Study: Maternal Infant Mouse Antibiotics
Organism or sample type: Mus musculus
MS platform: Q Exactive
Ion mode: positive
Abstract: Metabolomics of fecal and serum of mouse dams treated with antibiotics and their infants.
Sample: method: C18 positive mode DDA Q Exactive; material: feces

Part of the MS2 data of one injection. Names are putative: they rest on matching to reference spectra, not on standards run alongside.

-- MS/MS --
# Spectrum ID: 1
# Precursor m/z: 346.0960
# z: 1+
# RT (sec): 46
(70.0656 3)
(72.0812 7) <C4H10N+>
(84.0810 7) <C5H10N+>
(86.0966 12) <C5H12N+>
(95.0493 3)
(104.0529 5) <C4H10NS+>
(116.0709 5) <C5H10NO2+>
(118.0864 6) <C5H12NO2+>
(121.0651 4) <C8H9O+>
(122.0273 14) <C3H8NO2S+>
(123.0443 13) <C7H7O2+>
(130.0866 4) <C6H12NO2+>
(132.1022 4) <C6H14NO2+>
(149.0600 12) <C9H9O2+ (C5H11NO5S lost)>
(150.0586 3)
(155.0706 24) <C8H11O3+ (C6H9NO4S lost)>
(181.0606 4)
(182.1290 3)
(183.0655 73) <C9H11O4+ (C5H9NO3S lost)>
(183.1129 3)
(184.0687 6)
(199.0717 6)
(201.1236 5)
(213.1234 3)
(215.1394 3)
(225.0761 100) <C11H13O5+ (C3H7NO2S lost)>
(226.0795 12)
(311.1605 7)
Call: Ion C14H20NO7S+, likely [M+H]+ of C14H19NO7S; structure open.
Structure candidates for C14H19NO7S [M+H]+, most likely first: COc1cc(C(CC(=O)O)SCC(N)C(=O)O)cc(OC)c1O (in silico): 0.19; not listed: 0.81

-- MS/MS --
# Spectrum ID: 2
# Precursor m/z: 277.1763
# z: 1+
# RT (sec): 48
(70.0655 5) <C4H8N+>
(72.0811 5)
(82.0654 6) <C5H8N+ (C7H17NO5 lost)>
(84.0810 3)
(86.0967 3)
(88.0759 7) <C4H10NO+ (C8H15NO4 lost)>
(100.0759 84) <C5H10NO+ (C7H15NO4 lost)>
(101.0792 5)
(118.0864 100) <C5H12NO2+ (C7H13NO3 lost)>
(119.0898 5)
(128.0708 2) <C6H10NO2+ (C6H15NO3 lost)>
(149.0236 3)
(232.0641 6)
(232.0951 3)
(259.1196 6)
(259.1656 11) <C12H23N2O4+ (H2O lost)>
(277.1763 37) <precursor>
Call: Level 3: related to the [M+H]+ ion of 2-Amino-4-ethoxy-3-hydroxybutanoic acid, CCOCC(O)C(N)C(=O)O, with +C6H11NO (+113.0841 Da). Likely C12H24N2O5, observed as [M+H]+. The link is tentative.

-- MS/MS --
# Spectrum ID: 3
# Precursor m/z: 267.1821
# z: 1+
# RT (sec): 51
(70.0655 3)
(74.0604 3)
(84.0809 3)
(86.0966 11) <C5H12N+ (C8H11N3O2 lost)>
(87.0442 2)
(95.0605 15) <C5H7N2+ (C8H16N2O2 lost)>
(95.0856 2)
(102.0549 3)
(105.0336 10) <C7H5O+ (C6H18N4O lost)>
(105.0700 2)
(112.0870 100) <C5H10N3+ (C8H13NO2 lost)>
(113.0903 4)
(122.0713 3)
(128.1071 15) <C7H14NO+ (C6H9N3O lost)>
(134.0965 7) <C9H12N+ (C4H11N3O2 lost)>
(136.0757 4)
(149.0235 4)
(151.0617 19) <C6H7N4O+ (C7H16O lost)>
(163.0753 4) <C10H11O2+ (C3H12N4 lost)>
(249.1712 10) <C13H21N4O+ (H2O lost)>
(250.1076 2)
(250.1438 3)
(250.1744 2)
(267.1819 20) <precursor>
Call: Ion C13H23N4O2+, likely [M+H]+ of C13H22N4O2; structure open.
Structure candidates for C13H22N4O2 [M+H]+, most likely first: CC(=O)NC(CC(C)C)C(=O)NCCc1cnc[nH]1 (in silico): 0.05; CCC(=O)NC(C(=O)NCCc1cnc[nH]1)C(C)C (in silico): 0.03; CCC(C)C(NC(C)=O)C(=O)NCCc1cnc[nH]1 (in silico): 0.03; not listed: 0.89

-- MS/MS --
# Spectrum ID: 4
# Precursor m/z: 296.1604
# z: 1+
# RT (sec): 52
(70.0655 19) <C4H8N+>
(72.0811 7) <C4H10N+>
(84.0810 23) <C5H10N+>
(86.0966 7) <C5H12N+>
(100.0759 7) <C5H10NO+ (C9H12N2O3 lost)>
(110.0601 6) <C6H8NO+ (C8H14N2O3 lost)>
(116.0708 7) <C5H10NO2+ (C9H12N2O2 lost)>
(120.0807 7) <C8H10N+ (C6H12N2O4 lost)>
(121.0648 25) <C8H9O+ (C6H13N3O3 lost)>
(122.0713 24) <C6H8N3+ (C8H14O4 lost)>
(130.0864 6) <C6H12NO2+ (C8H10N2O2 lost)>
(133.0761 18) <C8H9N2+ (C6H13NO4 lost)>
(151.0870 10) <C8H11N2O+ (C6H11NO3 lost)>
(161.1076 41) <C10H13N2+ (C4H9NO4 lost)>
(162.0550 12) <C9H8NO2+ (C5H14N2O2 lost)>
(162.1109 7)
(169.0496 31) <C8H9O4+ (C6H13N3 lost)>
(183.0661 8) <C9H11O4+ (C5H11N3 lost)>
(183.0743 14)
(192.1020 12) <C11H14NO2+ (C3H8N2O2 lost)>
(232.1449 9) <C13H18N3O+ (CH2O2 + H2O lost)>
(232.9239 6)
(252.1709 6) <C13H22N3O2+ (CO2 lost)>
(264.1232 14)
(277.0814 7)
(278.1504 100) <C14H20N3O3+ (H2O lost)>
(279.1548 8)
(296.1592 86) <precursor>
Call: Best formula C14H21N3O4 as [M+H]+; not identified further.

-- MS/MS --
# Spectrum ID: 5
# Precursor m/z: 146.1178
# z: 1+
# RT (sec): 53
(72.0812 15) <C4H10N+ (C3H6O2 lost)>
(84.0446 7) <C4H6NO+ (C3H10O lost)>
(84.0810 9) <C5H10N+ (C2H6O2 lost)>
(86.0966 100) <C5H12N+ (C2H4O2 lost)>
(87.1000 5)
(100.1122 7) <C6H14N+ (CH2O2 lost)>
(102.0550 3) <C4H8NO2+ (C3H8 lost)>
(112.1121 3)
(123.9645 4)
(128.0194 2)
(129.1387 2)
(130.0501 3)
(130.0865 5) <C6H12NO2+ (CH4 lost)>
(146.1177 5) <precursor>
Call: Level 3: related to the [M+H]+ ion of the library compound, CCNC(CCCC(=O)O)C(=O)O, with -CO2 (-43.9898 Da). Ion C7H16NO2+, neutral C7H15NO2. The formula is firmer than the structure.

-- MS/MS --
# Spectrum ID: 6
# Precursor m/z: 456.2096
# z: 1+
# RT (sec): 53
(70.0655 100) <C4H8N+>
(71.0688 4)
(72.0812 3)
(84.0809 3)
(86.0966 8) <C5H12N+>
(116.0708 6) <C5H10NO2+>
(127.0869 10) <C6H11N2O+>
(130.0870 2)
(136.0758 4) <C8H10NO+>
(155.0817 6) <C7H11N2O2+>
(156.0768 2)
(157.0973 2)
(162.0554 14) <C9H8NO2+>
(185.0920 7) <C8H13N2O3+>
(190.0503 2)
(196.0604 2)
(197.0920 28) <C9H13N2O3+>
(201.1241 2)
(203.1027 82) <C8H15N2O4+>
(204.1060 8)
(229.1542 2)
(242.1136 5) <C10H16N3O4+>
(244.1293 2)
(254.1134 4)
(260.1246 3)
(278.1505 2)
(334.0927 3)
(418.8974 2)
Call: Ion C19H30N5O8+, likely [M+H]+ of C19H29N5O8; structure open.
Structure candidates for C19H29N5O8 [M+H]+, most likely first: CC(=O)NCC(=O)N1CCCC1C(=O)NCC(=O)N1CCCC1C(=O)NC(CO)C(=O)O (in silico): 0.13; not listed: 0.87

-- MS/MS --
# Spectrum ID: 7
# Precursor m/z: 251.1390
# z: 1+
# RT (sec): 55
(70.0655 9) <C4H8N+ (C9H11NO3 lost)>
(88.0759 9) <C4H10NO+ (C9H9NO2 lost)>
(105.1024 12) <C4H13N2O+ (C9H6O2 lost)>
(119.0493 2)
(138.0529 4)
(147.0443 100) <C9H7O2+ (C4H12N2O lost)>
(148.0476 10)
(154.0841 3)
(204.1022 8) <C12H14NO2+ (CH5NO lost)>
(233.1289 15) <C13H17N2O2+ (H2O lost)>
(234.1133 3)
(251.1387 21) <precursor>
Call: Ion C13H19N2O3+, likely [M+H]+ of C13H18N2O3; structure open. Likely class: Cinnamic acids and derivatives.
Structure candidates for C13H18N2O3 [M+H]+, most likely first: 1-Coumaroyl-2-hydroxyputrescine, NCCC(O)CNC(=O)C=Cc1ccc(O)cc1: 0.33; not listed: 0.67

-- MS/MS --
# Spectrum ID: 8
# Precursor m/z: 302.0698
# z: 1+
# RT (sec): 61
(60.0813 6) <C3H10N+>
(85.0286 23) <C4H5O2+>
(86.0967 4) <C5H12N+>
(105.0701 9) <C8H9+ (C4H7NO6S lost)>
(125.0599 20) <C7H9O2+ (C5H7NO4S lost)>
(126.0915 8) <C7H12NO+ (C5H4O5S lost)>
(139.0215 13) <C7H7OS+ (C5H9NO5 lost)>
(142.0478 6)
(143.0704 10) <C7H11O3+ (C5H5NO3S lost)>
(144.1020 8)
(158.0438 6)
(158.0813 3)
(161.0812 3)
(167.0164 42) <C8H7O2S+ (C4H9NO4 lost)>
(168.0196 4)
(168.0269 3)
(171.0109 4) <C7H7O3S+ (C5H9NO3 lost)>
(179.0162 3)
(185.0269 25) <C8H9O3S+ (C4H7NO3 lost)>
(195.0114 6) <C9H7O3S+ (C3H9NO3 lost)>
(213.0218 100) <C9H9O4S+ (C3H7NO2 lost)>
(214.0253 12)
(227.0914 7) <C11H15O5+ (CHNOS lost)>
(245.1026 5)
(285.0431 20) <C12H13O6S+ (NH3 lost)>
(285.1811 5)
(286.0464 3)
(302.0695 5) <precursor>
Call: The ion is C12H16NO6S+.

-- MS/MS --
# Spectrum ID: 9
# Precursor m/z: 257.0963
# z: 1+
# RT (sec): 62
(61.0111 5) <C2H5S+ (C9H12N2O3 lost)>
(70.0654 4) <C4H8N+ (C7H9NO3S lost)>
(72.0812 4)
(84.0809 7) <C5H10N+ (C6H7NO3S lost)>
(86.0967 5) <C5H12N+ (C6H5NO3S lost)>
(87.0265 3)
(100.0757 3)
(104.1071 9) <C5H14NO+ (C6H3NO2S lost)>
(105.0336 5) <C7H5O+ (C4H12N2O2S lost)>
(109.0648 3)
(112.0757 3)
(131.0733 4)
(133.0320 26) <C5H9O2S+ (C6H8N2O lost)>
(136.0759 3)
(139.0870 3)
(144.0811 5) <C10H10N+ (CH7NO3S lost)>
(145.0764 8) <C9H9N2+ (C2H8O3S lost)>
(149.0600 12) <C9H9O2+ (C2H8N2OS lost)>
(161.1080 3)
(177.1391 3)
(191.0813 4)
(193.0794 19) <C10H13N2S+ (CH2O2 + H2O lost)>
(213.0219 4)
(239.0852 100) <C11H15N2O2S+ (H2O lost)>
(240.0894 12)
(241.0535 5)
(252.0562 3)
(257.0967 28) <precursor>
Call: The ion is C11H17N2O3S+.

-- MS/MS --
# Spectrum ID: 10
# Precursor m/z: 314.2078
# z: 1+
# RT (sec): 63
(70.0655 6) <C4H8N+>
(72.0812 2)
(84.0810 2)
(95.0605 6) <C5H7N2+>
(105.0337 14) <C7H5O+>
(110.0714 44) <C5H8N3+>
(111.0747 2)
(112.0870 6) <C5H10N3+>
(116.0708 4)
(121.0649 2)
(149.0599 100) <C9H9O2+ (C6H19N3O2 lost)>
(150.0632 6)
(156.0770 21) <C6H10N3O2+ (C9H18O2 lost)>
(215.1395 3)
(253.1911 2)
(268.2023 26) <C14H26N3O2+ (CH2O2 lost)>
(269.1863 3)
(269.2059 4)
(270.2180 3)
(314.2077 94) <precursor>
Call: Ion C15H28N3O4+, likely [M+H]+ of C15H27N3O4; structure open.
Structure candidates for C15H27N3O4 [M+H]+, most likely first: Val-Val-Pro, CC(C)C(N)C(=O)NC(C(=O)N1CCCC1C(=O)O)C(C)C: 0.28; not listed: 0.72

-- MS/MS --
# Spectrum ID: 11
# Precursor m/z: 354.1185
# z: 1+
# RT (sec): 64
(70.0655 7) <C4H8N+>
(81.0337 7) <C5H5O+>
(83.0493 2)
(84.0811 3)
(86.0966 3)
(91.8913 3)
(109.0285 5) <C6H5O2+>
(111.0442 3)
(116.0709 3)
(121.0649 3)
(130.0651 3)
(132.0809 3)
(144.0809 7) <C10H10N+>
(144.1020 3)
(146.0603 100) <C9H8NO+>
(147.0637 11)
(157.0764 4)
(159.0919 16)
(162.0552 26) <C9H8NO2+ (C7H12O6 lost)>
(174.0553 25) <C10H8NO2+ (C6H12O6 lost)>
(190.0497 4)
(192.0657 12) <C10H10NO3+ (C6H10O5 lost)>
(209.1286 3)
(255.1338 3)
(259.1083 16)
(274.1189 7)
(276.1352 6)
(318.0976 6) <C16H16NO6+ (2 H2O lost)>
Call: Ion C16H20NO8+, likely [M+H]+ of C16H19NO8; structure open.
Structure candidates for C16H19NO8 [M+H]+, most likely first: O=C(Cc1c[nH]c2ccc(O)cc12)OC1C(O)C(O)C(O)C(O)C1O (in silico): 0.12; 2-oxindole-3-acetyl-glucose, O=C(CC1C(=O)Nc2ccccc21)OC1OC(CO)C(O)C(O)C1O: 0.07; not listed: 0.81

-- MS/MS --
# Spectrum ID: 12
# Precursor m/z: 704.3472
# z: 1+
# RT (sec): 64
(70.0655 34) <C4H8N+>
(74.0603 38) <C3H8NO+>
(84.0446 33) <C4H6NO+>
(86.0966 16) <C5H12N+>
(87.0556 4) <C3H7N2O+>
(125.0710 5) <C6H9N2O+>
(126.0551 93) <C6H8NO2+>
(127.0585 5)
(138.0552 16) <C7H8NO2+>
(171.1127 7) <C8H15N2O2+>
(173.0923 100) <C7H13N2O3+>
(174.0956 8)
(183.1128 6) <C9H15N2O2+>
(186.0765 4) <C8H12NO4+>
(199.1078 6) <C9H15N2O3+>
(200.1395 36) <C9H18N3O2+>
(204.0869 30) <C8H14NO5+>
(205.0903 4)
(211.1077 21) <C10H15N2O3+>
(228.1347 55) <C10H18N3O3+>
(229.1385 5)
(270.1450 8) <C12H20N3O4+>
(274.1399 43) <C11H20N3O5+>
(275.1425 4)
(295.1299 4)
(312.1557 5) <C14H22N3O5+>
(329.1827 22) <C14H25N4O5+>
(431.2129 7) <C17H35O12+>
Call: Ion C29H50N7O13+, likely [M+H]+ of C29H49N7O13; structure open.

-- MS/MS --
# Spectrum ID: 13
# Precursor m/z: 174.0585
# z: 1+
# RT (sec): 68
(56.0501 64) <C3H6N+ (C4H6O2S lost)>
(61.0112 47) <C2H5S+ (C5H7NO2 lost)>
(72.0812 5) <C4H10N+ (C3H2O2S lost)>
(95.0856 4)
(97.0649 4)
(98.0602 22) <C5H8NO+ (C2H4OS lost)>
(104.0529 100) <C4H10NS+ (C3H2O2 lost)>
(105.0563 4)
(114.0916 2)
(125.0027 2)
(129.0912 4)
(146.0640 6) <C6H12NOS+ (CO lost)>
Call: The ion is C7H12NO2S+.

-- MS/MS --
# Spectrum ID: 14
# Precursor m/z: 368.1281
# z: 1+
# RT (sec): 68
(69.0451 12) <C3H5N2+>
(70.0655 15) <C4H8N+>
(84.0810 32) <C5H10N+>
(106.0653 100) <C7H8N+>
(116.0708 16) <C5H10NO2+>
(128.0530 31) <C6H10NS+>
(130.0864 19) <C6H12NO2+>
(132.0808 12) <C9H10N+>
(134.0602 15) <C8H8NO+>
(144.0811 32) <C10H10N+>
(147.0918 39) <C9H11N2+>
(151.0869 33) <C8H11N2O+>
(159.1133 21) <C7H15N2O2+>
(160.0428 46) <C6H10NO2S+>
(162.0551 70) <C9H8NO2+>
(164.0706 13) <C9H10NO2+>
(174.0587 62) <C7H12NO2S+ (C9H10N2O3 lost)>
(175.0868 57) <C10H11N2O+ (C6H11NO4S lost)>
(189.0693 28)
(191.0854 14)
(192.0654 12) <C10H10NO3+ (C6H12N2O2S lost)>
(208.0606 14) <C10H10NO4+ (C6H12N2OS lost)>
(217.0977 20) <C12H13N2O2+ (C4H9NO3S lost)>
(221.1293 15) <C12H17N2O2+ (C4H5NO3S lost)>
(279.1172 24) <C14H19N2O2S+ (C2H3NO3 lost)>
(307.1113 57) <C15H19N2O3S+ (CH3NO2 lost)>
(308.1145 13)
(324.1383 46) <C15H22N3O3S+ (CO2 lost)>
Call: Ion C16H22N3O5S+, likely [M+H]+ of C16H21N3O5S; structure open.
Structure candidates for C16H21N3O5S [M+H]+, most likely first: CC1(C)SC(C(NC(=O)C(N)c2ccccc2)C(=O)O)NC1C(=O)O: 0.48; not listed: 0.52

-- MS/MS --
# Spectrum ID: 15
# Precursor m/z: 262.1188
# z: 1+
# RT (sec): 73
(70.0655 3)
(84.0446 4)
(86.0966 22) <C5H12N+ (C8H4N2O3 lost)>
(91.0543 12) <C7H7+ (C6H9N3O3 lost)>
(121.0648 3)
(128.0708 6) <C6H10NO2+ (C7H6N2O lost)>
(130.0654 18) <C9H8N+ (C4H8N2O3 lost)>
(131.0857 3)
(132.0810 11) <C9H10N+ (C4H6N2O3 lost)>
(132.1020 6)
(144.0810 15) <C10H10N+ (C3H6N2O3 lost)>
(146.0601 6) <C9H8NO+ (C4H8N2O2 lost)>
(150.0587 4)
(156.0812 5) <C11H10N+ (C2H6N2O3 lost)>
(157.0764 5) <C10H9N2+ (C3H7NO3 lost)>
(159.0918 19) <C10H11N2+ (C3H5NO3 lost)>
(160.0429 4)
(162.0554 8) <C9H8NO2+ (C4H8N2O lost)>
(170.0602 7) <C11H8NO+ (C2H8N2O2 lost)>
(175.0868 22) <C10H11N2O+ (C3H5NO2 lost)>
(188.0709 11) <C11H10NO2+ (C2H6N2O lost)>
(203.0817 40) <C11H11N2O2+ (C2H5NO lost)>
(204.0852 6)
(209.1174 4)
(219.1242 7)
(227.0916 3)
(245.0924 100) <C13H13N2O3+ (NH3 lost)>
(246.0961 16)
Call: The ion is C13H16N3O3+.
Structure candidates for C13H15N3O3 [M+H]+, most likely first: Trp-gly, NC(Cc1c[nH]c2ccccc12)C(=O)NCC(=O)O: 0.11; not listed: 0.89

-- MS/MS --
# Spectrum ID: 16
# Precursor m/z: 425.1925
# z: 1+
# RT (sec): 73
(58.9221 4)
(70.0655 90) <C4H8N+>
(81.0338 17) <C5H5O+>
(84.0810 6) <C5H10N+>
(86.0966 10) <C5H12N+>
(110.0715 4)
(111.0442 5) <C6H7O2+>
(112.0759 6) <C6H10NO+>
(112.0871 5)
(118.1293 4)
(120.0809 8) <C8H10N+>
(126.0222 6)
(146.0601 9) <C9H8NO+>
(152.0707 5) <C8H10NO2+>
(166.0860 4)
(178.0866 5) <C10H12NO2+>
(180.0658 7) <C9H10NO3+>
(196.0969 17) <C10H14NO3+>
(214.1076 33) <C10H16NO4+>
(232.1185 6) <C10H18NO5+ (C10H11NO3 lost)>
(244.0969 7) <C14H14NO3+ (C6H15NO5 lost)>
(263.1394 28) <C14H19N2O3+ (C6H10O5 lost)>
(264.1433 4)
(292.1180 5) <C15H18NO5+ (C5H11NO3 lost)>
(352.3470 4)
(389.1711 100) <C20H25N2O6+ (2 H2O lost)>
(390.1743 26)
(407.1819 9) <C20H27N2O7+ (H2O lost)>
Call: Ion C20H29N2O8+, likely [M+H]+ of C20H28N2O8; structure open.
Structure candidates for C20H28N2O8 [M+H]+, most likely first: O=C(O)C(Cc1ccccc1)NC(=O)C1CCCN1CC(=O)C(O)C(O)C(O)CO (in silico): 0.10; O=C(O)C(Cc1ccccc1)NC(=O)C1CCCN1CC1(O)OC(CO)C(O)C1O (in silico): 0.09; not listed: 0.81

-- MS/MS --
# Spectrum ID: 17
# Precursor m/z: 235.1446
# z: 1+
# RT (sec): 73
(70.0655 4)
(72.0811 15)
(84.0810 6)
(89.1075 9) <C4H13N2+ (C9H6O2 lost)>
(119.0493 2) <C8H7O+ (C5H12N2O lost)>
(130.0501 5)
(131.0528 5)
(147.0443 100) <C9H7O2+ (C4H12N2 lost)>
(148.0476 8)
(176.0707 4)
(177.0587 2)
(218.1179 21) <C13H16NO2+ (NH3 lost)>
(219.1215 3)
(235.1444 23) <precursor>
Call: Level 3: C13H18N2O2 | [M+H]+ | Coumaroyl putrescin or isomer | C(N)CCCNC(=O)C=Cc1ccc(O)cc1

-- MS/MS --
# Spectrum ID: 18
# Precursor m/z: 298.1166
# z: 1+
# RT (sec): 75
(70.0655 7) <C4H8N+>
(84.0810 40) <C5H10N+>
(86.0966 12) <C5H12N+>
(110.0713 4) <C5H8N3+ (C9H9NaO3 lost)>
(118.0863 3) <C5H12NO2+ (C9H5N2NaO lost)>
(121.0649 3) <C8H9O+ (C6H8N3NaO2 lost)>
(122.0714 3) <C6H8N3+ (C8H9NaO3 lost)>
(130.0864 9) <C6H12NO2+ (C8H5N2NaO lost)>
(136.0393 6) <C7H6NO2+ (C7H11N2NaO lost)>
(137.0599 13) <C8H9O2+ (C6H8N3NaO lost)>
(139.0503 5) <C6H7N2O2+ (C8H10NNaO lost)>
(140.0706 3) <C7H10NO2+ (C7H7N2NaO lost)>
(141.0661 3) <C6H9N2O2+ (C8H8NNaO lost)>
(153.0657 3) <C7H9N2O2+ (C7H8NNaO lost)>
(155.0706 17) <C8H11O3+ (C6H6N3Na lost)>
(162.0550 5) <C9H8NO2+ (C5H9N2NaO lost)>
(168.0645 3)
(170.0966 28) <C12H12N+ (C2H5N2NaO3 lost)>
(181.0487 3)
(181.0608 4) <C8H9N2O3+ (C6H8NNa lost)>
(182.0815 3) <C9H12NO3+ (C5H5N2Na lost)>
(216.0655 7) <C12H10NO3+ (C2H7N2Na lost)>
(218.1687 3)
(254.1532 5)
(262.0715 7)
(281.1498 3)
(282.1339 3)
(298.1165 100) <precursor>
Call: The ion is C14H17N3NaO3+. This ion alone may not settle the call.

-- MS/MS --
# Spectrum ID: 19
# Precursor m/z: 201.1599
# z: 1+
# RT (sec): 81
(57.0340 5) <C3H5O+ (C7H16N2O lost)>
(67.0545 4)
(72.0447 5) <C3H6NO+ (C7H15NO lost)>
(74.0603 7) <C3H8NO+ (C7H13NO lost)>
(81.0701 9)
(83.0493 5)
(85.0650 10)
(86.0602 5) <C4H8NO+ (C6H13NO lost)>
(86.0966 99) <C5H12N+ (C5H9NO2 lost)>
(87.0999 9)
(95.0855 7)
(115.9796 6)
(119.0859 4)
(121.1014 5)
(128.1072 71) <C7H14NO+ (C3H7NO lost)>
(129.1103 5)
(131.9743 22)
(142.1229 29) <C8H16NO+ (C2H5NO lost)>
(143.1262 5)
(145.1337 100) <C7H17N2O+ (C3H4O lost)>
(146.1371 8)
(155.9751 7)
(156.1024 5)
(159.1494 29) <C8H19N2O+ (C2H2O lost)>
(159.9694 9)
(160.0606 5)
(183.1494 5) <C10H19N2O+ (H2O lost)>
(201.1599 34) <precursor>
Call: Level 3: C10H20N2O2 | [M+H]+ | CCC(=O)NCCCCCNC(C)=O or isomer

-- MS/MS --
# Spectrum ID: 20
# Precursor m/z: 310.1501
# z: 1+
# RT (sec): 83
(69.0339 11) <C4H5O+>
(69.0703 4) <C5H9+>
(70.0655 4) <C4H8N+>
(81.0338 8) <C5H5O+>
(84.0810 7) <C5H10N+>
(85.0286 6) <C4H5O2+>
(86.0966 100) <C5H12N+>
(87.1000 6)
(97.0287 5) <C5H5O2+>
(99.0442 4) <C5H7O2+>
(115.0394 5) <C5H7O3+ (C7H17NO5 lost)>
(116.0707 5) <C5H10NO2+ (C7H14O6 lost)>
(121.0650 6) <C8H9O+ (C4H15NO7 lost)>
(124.0396 6) <C6H6NO2+ (C6H18O6 lost)>
(126.0552 6) <C6H8NO2+ (C6H16O6 lost)>
(132.1021 18) <C6H14NO2+ (C6H10O6 lost)>
(162.0554 18) <C9H8NO2+ (C3H16O6 lost)>
(163.1231 4)
(175.0344 11)
(178.0712 26) <C6H12NO5+ (C6H12O3 lost)>
(186.1277 6)
(246.1335 9) <C11H20NO5+ (CH2O2 + H2O lost)>
(264.1447 31) <C11H22NO6+ (CH2O2 lost)>
(265.1484 5)
(276.0874 12)
(291.1713 4)
(292.1393 6) <C12H22NO7+ (H2O lost)>
(310.1500 10) <precursor>
Call: Ion C12H24NO8+, likely [M+H]+ of C12H23NO8; structure open.
Structure candidates for C12H23NO8 [M+H]+, most likely first: CCC(C)C(NC(=O)C(O)C(O)C(O)C(O)CO)C(=O)O (in silico): 0.16; CC(C)CC(NC(=O)C(O)C(O)C(O)C(O)CO)C(=O)O: 0.12; not listed: 0.72

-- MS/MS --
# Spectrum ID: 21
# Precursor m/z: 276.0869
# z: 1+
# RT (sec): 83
(58.0006 3)
(69.0339 100) <C4H5O+>
(70.0374 4)
(70.0655 3)
(72.0811 5)
(81.0703 4)
(84.0810 15)
(86.0966 8)
(87.0443 5) <C4H7O2+ (C10H7NO3 lost)>
(91.8920 7)
(132.0450 10) <C8H6NO+ (C6H8O4 lost)>
(134.0327 13)
(146.0601 10) <C9H8NO+ (C5H6O4 lost)>
(148.0759 18) <C9H10NO+ (C5H4O4 lost)>
(162.0552 89) <C9H8NO2+ (C5H6O3 lost)>
(163.0585 9)
(166.0863 5)
(186.0916 8) <C12H12NO+ (C2H2O4 lost)>
(190.0505 5) <C10H8NO3+ (C4H6O2 lost)>
(190.0864 36) <C11H12NO2+ (C3H2O3 lost)>
(213.8085 5)
(218.0815 88) <C12H12NO3+ (C2H2O2 lost)>
(230.0795 5)
(258.0427 7)
(276.0872 57) <precursor>
Call: The ion is C14H14NO5+.

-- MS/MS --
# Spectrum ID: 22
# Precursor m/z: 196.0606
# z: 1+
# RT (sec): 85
(69.0450 4)
(73.0287 6) <C3H5O2+ (C6H5NO2 lost)>
(83.9300 4)
(85.9457 3)
(89.0599 7)
(108.0446 7) <C6H6NO+ (C3H4O3 lost)>
(109.0646 4)
(110.0602 5) <C6H8NO+ (C3H2O3 lost)>
(112.1121 3)
(123.0807 4)
(124.0395 100) <C6H6NO2+ (C3H4O2 lost)>
(125.9643 4)
(126.0553 9) <C6H8NO2+ (C3H2O2 lost)>
(126.9720 3)
(131.9510 6)
(135.1169 4)
(136.0396 20) <C7H6NO2+ (C2H4O2 lost)>
(139.1232 6)
(149.9619 3)
(150.0551 4)
(152.0709 5) <C8H10NO2+ (CO2 lost)>
(154.0502 13) <C7H8NO3+ (C2H2O lost)>
(167.1181 4)
(172.9778 4)
(174.9852 3)
(178.0501 4) <C9H8NO3+ (H2O lost)>
(179.1067 3)
(196.0606 23) <precursor>
Call: Ion C9H10NO4+, likely [M+H]+ of C9H9NO4; structure open.
